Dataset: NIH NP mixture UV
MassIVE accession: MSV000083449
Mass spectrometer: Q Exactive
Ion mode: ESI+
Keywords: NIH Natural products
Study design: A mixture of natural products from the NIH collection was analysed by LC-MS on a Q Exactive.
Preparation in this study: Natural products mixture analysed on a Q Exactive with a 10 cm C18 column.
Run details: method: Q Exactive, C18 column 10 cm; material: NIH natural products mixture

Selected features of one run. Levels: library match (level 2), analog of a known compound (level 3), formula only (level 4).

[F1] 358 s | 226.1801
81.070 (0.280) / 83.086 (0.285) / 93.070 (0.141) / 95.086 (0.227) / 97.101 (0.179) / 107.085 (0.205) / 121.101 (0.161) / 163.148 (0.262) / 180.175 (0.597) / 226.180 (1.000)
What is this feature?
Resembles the [M+H-H2O]+ spectrum of Brassylic acid (O=C(O)CCCCCCCCCCCC(=O)O, m/z 227.1642); the precursor differs by +HN -O. That gives C13H24NO2+. Likely change: O replaced by NH (such as acid to amide). The scaffold is a hypothesis.
Fragment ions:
  81.070 = C6H9+
  83.086 = C6H11+
  93.070 = C7H9+
  95.086 = C7H11+
  97.101 = C7H13+
  107.085 = C8H11+
  121.101 = C9H13+
  163.148 = C12H19+ (CH5NO2 lost)
  180.175 = C12H22N+ (CH2O2 lost)
  226.180 = precursor

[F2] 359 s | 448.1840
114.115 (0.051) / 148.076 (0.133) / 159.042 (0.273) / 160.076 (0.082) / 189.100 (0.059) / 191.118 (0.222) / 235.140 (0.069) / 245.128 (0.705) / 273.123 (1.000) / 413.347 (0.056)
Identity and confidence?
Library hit: O=C(CCC(=O)N1CC2CC(C1)c1cccc(=O)n1C2)NCc1cccc(C(F)(F)F)c1; C23H24F3N3O3; [M+H]+.
Fragment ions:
  148.076 = C9H10NO+
  159.042 = C8H6F3+
  160.076 = C10H10NO+
  191.118 = C11H15N2O+
  245.128 = C14H17N2O2+
  273.123 = C15H17N2O3+

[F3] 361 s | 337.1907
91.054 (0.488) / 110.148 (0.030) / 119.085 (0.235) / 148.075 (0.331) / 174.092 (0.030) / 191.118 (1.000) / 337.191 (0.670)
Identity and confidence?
Ion formula C21H25N2O2+; adduct and structure open. Likely class: Lupin alkaloids.
Fragment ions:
  91.054 = C7H7+
  119.085 = C9H11+
  148.075 = C9H10NO+
  191.118 = C11H15N2O+
  337.191 = precursor

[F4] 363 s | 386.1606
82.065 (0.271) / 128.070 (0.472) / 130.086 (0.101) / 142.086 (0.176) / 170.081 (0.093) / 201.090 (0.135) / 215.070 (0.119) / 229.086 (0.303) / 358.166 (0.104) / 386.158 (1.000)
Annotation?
C21H23NO6, [M+H]+: Cc1c(OCC(=O)N2CCC(C(=O)O)CC2)ccc2c3c(c(=O)oc12)CCC3 or an isomer (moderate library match). The spectrum does not separate it from Cc1cc(OCC(=O)N2CCC(C(=O)O)CC2)c2c3c(c(=O)oc2c1)CCC3.
Fragment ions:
  128.070 = C6H10NO2+
  130.086 = C6H12NO2+
  142.086 = C7H12NO2+
  170.081 = C8H12NO3+
  201.090 = C13H13O2+
  215.070 = C13H11O3+
  229.086 = C14H13O3+
  386.158 = precursor

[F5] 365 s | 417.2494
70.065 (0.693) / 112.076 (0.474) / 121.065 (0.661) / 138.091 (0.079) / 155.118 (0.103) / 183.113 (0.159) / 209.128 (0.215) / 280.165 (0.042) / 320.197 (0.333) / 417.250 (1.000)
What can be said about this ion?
Level 3: related to the [M+H]+ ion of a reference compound, COc1ccccc1CNC(=O)C(C)NC(=O)C1CCN(C(=O)C(N)C(C)C)CC1, with -H2 (-2.0157 Da). So [M+H]+ of C22H32N4O4. The formula is firmer than the structure.
Fragment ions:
  112.076 = C6H10NO+
  121.065 = C8H9O+
  138.091 = C8H12NO+
  155.118 = C8H15N2O+
  183.113 = C9H15N2O2+
  209.128 = C11H17N2O2+
  280.165 = C14H22N3O3+
  320.197 = C17H26N3O3+ (C5H7NO lost)
  417.250 = precursor

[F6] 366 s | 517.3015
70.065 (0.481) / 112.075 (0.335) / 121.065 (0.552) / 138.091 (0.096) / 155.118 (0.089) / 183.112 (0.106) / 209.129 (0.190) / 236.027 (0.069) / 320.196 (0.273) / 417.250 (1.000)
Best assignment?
Level 3: C27H40N4O6 | [M+H]+ | COc1ccccc1CNC(=O)C(C)NC(=O)C1CCN(C(=O)C2CCCN2C(=O)OC(C)(C)C)CC1 or isomer. (Organic acids and derivatives / Carboxylic acids and derivatives).
Fragment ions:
  112.075 = C6H10NO+
  121.065 = C8H9O+
  138.091 = C8H12NO+
  155.118 = C8H15N2O+
  183.112 = C9H15N2O2+
  209.129 = C11H17N2O2+
  320.196 = C17H26N3O3+
  417.250 = C22H33N4O4+

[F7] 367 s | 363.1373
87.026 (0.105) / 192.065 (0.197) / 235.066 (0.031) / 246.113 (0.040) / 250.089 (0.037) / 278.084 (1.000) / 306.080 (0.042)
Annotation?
[M+H]+ of C18H22N2O4S; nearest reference COc1ccc2c(c1OC)C(=O)N1C2SC(C)(C)C1C(=O)NC1CC1, or a close isomer.
Fragment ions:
  192.065 = C10H10NO3+
  250.089 = C13H16NO2S+
  278.084 = C14H16NO3S+ (C4H7NO lost)

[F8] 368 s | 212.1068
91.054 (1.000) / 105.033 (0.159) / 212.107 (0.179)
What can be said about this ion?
Ion formula C14H14NO+; adduct and structure open.
Fragment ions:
  91.054 = C7H7+
  105.033 = C7H5O+
  212.107 = precursor

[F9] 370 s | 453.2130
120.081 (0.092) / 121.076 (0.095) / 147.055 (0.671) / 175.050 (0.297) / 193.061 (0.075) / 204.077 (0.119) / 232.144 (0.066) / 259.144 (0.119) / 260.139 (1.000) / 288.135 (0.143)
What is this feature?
[M+H]+ of C24H28N4O5; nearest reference CC(C)CC(NC(=O)N1CC(=O)Nc2ccccc21)C(=O)NC(Cc1ccccc1)C(=O)O, or a close isomer. The isomer CCC(C)C(NC(=O)N1CC(=O)Nc2ccccc21)C(=O)NC(Cc1ccccc1)C(=O)O fits about as well. Class: Carboxylic acids and derivatives.
Fragment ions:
  120.081 = C8H10N+
  121.076 = C7H9N2+
  147.055 = C8H7N2O+
  175.050 = C9H7N2O2+
  204.077 = C10H10N3O2+
  232.144 = C13H18N3O+
  259.144 = C15H19N2O2+
  260.139 = C14H18N3O2+
  288.135 = C15H18N3O3+

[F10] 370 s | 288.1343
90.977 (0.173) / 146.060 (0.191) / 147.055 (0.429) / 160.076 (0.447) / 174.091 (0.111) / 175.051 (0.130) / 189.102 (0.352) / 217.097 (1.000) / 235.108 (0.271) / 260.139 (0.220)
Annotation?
Ion formula C15H18N3O3+; adduct and structure open.
Fragment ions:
  146.060 = C9H8NO+
  147.055 = C8H7N2O+
  160.076 = C10H10NO+
  174.091 = C11H12NO+
  175.051 = C9H7N2O2+
  189.102 = C11H13N2O+ (C4H5NO2 lost)
  217.097 = C12H13N2O2+ (C3H5NO lost)
  235.108 = C12H15N2O3+ (C3H3N lost)
  260.139 = C14H18N3O2+ (CO lost)

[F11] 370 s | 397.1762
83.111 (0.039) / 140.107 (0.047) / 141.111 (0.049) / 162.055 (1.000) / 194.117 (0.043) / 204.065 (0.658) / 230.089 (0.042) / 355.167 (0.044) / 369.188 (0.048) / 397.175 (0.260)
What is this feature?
Likely formula C22H24N2O5 ([M+H]+, ion C22H25N2O5+). Likely class: Benzoxazines.
Fragment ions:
  140.107 = C8H14NO+
  162.055 = C9H8NO2+
  194.117 = C11H16NO2+
  204.065 = C11H10NO3+
  397.175 = precursor

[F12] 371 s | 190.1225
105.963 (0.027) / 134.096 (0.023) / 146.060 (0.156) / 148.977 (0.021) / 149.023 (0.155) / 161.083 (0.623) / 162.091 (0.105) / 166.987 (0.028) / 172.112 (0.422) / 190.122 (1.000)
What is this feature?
Likely formula C12H15NO ([M+H]+, ion C12H16NO+).
Fragment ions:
  146.060 = C9H8NO+ (C3H8 lost)
  161.083 = C10H11NO+•
  162.091 = C10H12NO+ (C2H4 lost)
  172.112 = C12H14N+ (H2O lost)
  190.122 = precursor
Ranked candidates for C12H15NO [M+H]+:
  3,3-diethyl-2,3-dihydro-1H-indol-2-one, CCC1(CC)C(=O)Nc2ccccc21 17%
  none of these 83%
